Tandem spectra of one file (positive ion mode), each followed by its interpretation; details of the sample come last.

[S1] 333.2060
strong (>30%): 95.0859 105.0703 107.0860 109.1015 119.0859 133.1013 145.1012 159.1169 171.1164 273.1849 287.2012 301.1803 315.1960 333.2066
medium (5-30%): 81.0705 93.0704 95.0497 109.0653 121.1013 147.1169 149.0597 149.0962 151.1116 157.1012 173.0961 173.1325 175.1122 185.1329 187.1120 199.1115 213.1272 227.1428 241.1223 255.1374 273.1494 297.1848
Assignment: Ion formula C20H29O4+; adduct and structure open. Retention 9.9 min.
Peak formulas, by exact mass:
- 333.2066 = precursor
- 315.1960 = C20H27O3+ (loss of H2O)
- 301.1803 = C19H25O3+ (loss of CH4O)
- 297.1848 = C20H25O2+ (loss of 2 H2O)
- 287.2012 = C19H27O2+ (loss of CH2O2)
- 273.1849 = C18H25O2+ (loss of C2H4O2)
- 273.1494 = C17H21O3+ (loss of C3H8O)
- 213.1272 = C15H17O+ (loss of C5H12O3)
- 199.1115 = C14H15O+ (loss of C6H14O3)
- 187.1120 = C13H15O+ (loss of C7H14O3)
- 185.1329 = C14H17+ (loss of C6H12O4)
- 175.1122 = C12H15O+ (loss of C8H14O3)
- 173.1325 = C13H17+ (loss of C7H12O4)
- 159.1169 = C12H15+ (loss of C8H14O4)
- 151.1116 = C10H15O+ (loss of C10H14O3)
- 149.0962 = C10H13O+ (loss of C10H16O3)
- 149.0597 = C9H9O2+ (loss of C11H20O2)
- 147.1169 = C11H15+ (loss of C9H14O4)
- 121.1013 = C9H13+
- 119.0859 = C9H11+
- 109.1015 = C8H13+
- 109.0653 = C7H9O+
- 107.0860 = C8H11+
- 105.0703 = C8H9+
- 95.0859 = C7H11+
- 95.0497 = C6H7O+
- 93.0704 = C7H9+
- 81.0705 = C6H9+

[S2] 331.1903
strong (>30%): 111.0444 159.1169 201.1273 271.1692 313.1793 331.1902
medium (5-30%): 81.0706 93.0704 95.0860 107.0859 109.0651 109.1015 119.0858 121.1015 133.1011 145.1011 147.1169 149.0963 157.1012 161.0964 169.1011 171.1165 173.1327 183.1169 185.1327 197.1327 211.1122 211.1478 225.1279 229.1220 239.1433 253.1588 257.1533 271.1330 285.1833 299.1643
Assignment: Ion formula C20H27O4+; adduct and structure open. Retention 9.9 min.
Peak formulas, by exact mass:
- 331.1902 = precursor
- 299.1643 = C19H23O3+ (loss of CH4O)
- 271.1692 = C18H23O2+ (loss of C2H4O2)
- 271.1330 = C17H19O3+ (loss of C3H8O)
- 253.1588 = C18H21O+ (loss of C2H6O3)
- 239.1433 = C17H19O+ (loss of C3H8O3)
- 225.1279 = C16H17O+ (loss of C4H10O3)
- 211.1122 = C15H15O+ (loss of C5H12O3)
- 201.1273 = C14H17O+ (loss of C6H10O3)
- 197.1327 = C15H17+ (loss of C5H10O4)
- 185.1327 = C14H17+ (loss of C6H10O4)
- 183.1169 = C14H15+ (loss of C6H12O4)
- 173.1327 = C13H17+ (loss of C7H10O4)
- 171.1165 = C13H15+ (loss of C7H12O4)
- 169.1011 = C13H13+ (loss of C7H14O4)
- 161.0964 = C11H13O+ (loss of C9H14O3)
- 159.1169 = C12H15+ (loss of C8H12O4)
- 149.0963 = C10H13O+ (loss of C10H14O3)
- 147.1169 = C11H15+ (loss of C9H12O4)
- 121.1015 = C9H13+
- 119.0858 = C9H11+
- 111.0444 = C6H7O2+
- 109.1015 = C8H13+
- 109.0651 = C7H9O+
- 107.0859 = C8H11+
- 95.0860 = C7H11+
- 93.0704 = C7H9+
- 81.0706 = C6H9+

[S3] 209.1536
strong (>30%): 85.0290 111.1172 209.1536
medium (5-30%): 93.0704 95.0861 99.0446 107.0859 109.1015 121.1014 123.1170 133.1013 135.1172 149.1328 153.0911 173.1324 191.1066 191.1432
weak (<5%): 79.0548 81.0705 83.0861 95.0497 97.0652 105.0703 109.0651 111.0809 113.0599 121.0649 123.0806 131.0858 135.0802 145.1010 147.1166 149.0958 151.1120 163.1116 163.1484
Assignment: Ion formula C13H21O2+; adduct and structure open. Retention 9.9 min.
Peak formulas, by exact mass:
- 209.1536 = precursor
- 191.1432 = C13H19O+ (loss of H2O)
- 173.1324 = C13H17+ (loss of 2 H2O)
- 163.1484 = C12H19+ (loss of CH2O2)
- 153.0911 = C9H13O2+ (loss of C4H8)
- 149.1328 = C11H17+ (loss of C2H4O2)
- 149.0958 = C10H13O+ (loss of C3H8O)
- 147.1166 = C11H15+ (loss of C2H6O2)
- 135.1172 = C10H15+ (loss of C3H6O2)
- 135.0802 = C9H11O+ (loss of C4H10O)
- 123.1170 = C9H15+ (loss of C4H6O2)
- 121.1014 = C9H13+ (loss of C4H8O2)
- 111.1172 = C8H15+ (loss of C5H6O2)
- 109.1015 = C8H13+ (loss of C5H8O2)
- 107.0859 = C8H11+ (loss of C5H10O2)
- 99.0446 = C5H7O2+ (loss of C8H14)
- 95.0861 = C7H11+ (loss of C6H10O2)
- 93.0704 = C7H9+ (loss of C6H12O2)
- 85.0290 = C4H5O2+ (loss of C9H16)
- 81.0705 = C6H9+ (loss of C7H12O2)

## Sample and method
Source given for the study: environmental samples
Mass spectrometer: Q Exactive
Preparation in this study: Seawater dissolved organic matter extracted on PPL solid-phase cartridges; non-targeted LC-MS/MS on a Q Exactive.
Extract: PPL solid-phase extraction
Material: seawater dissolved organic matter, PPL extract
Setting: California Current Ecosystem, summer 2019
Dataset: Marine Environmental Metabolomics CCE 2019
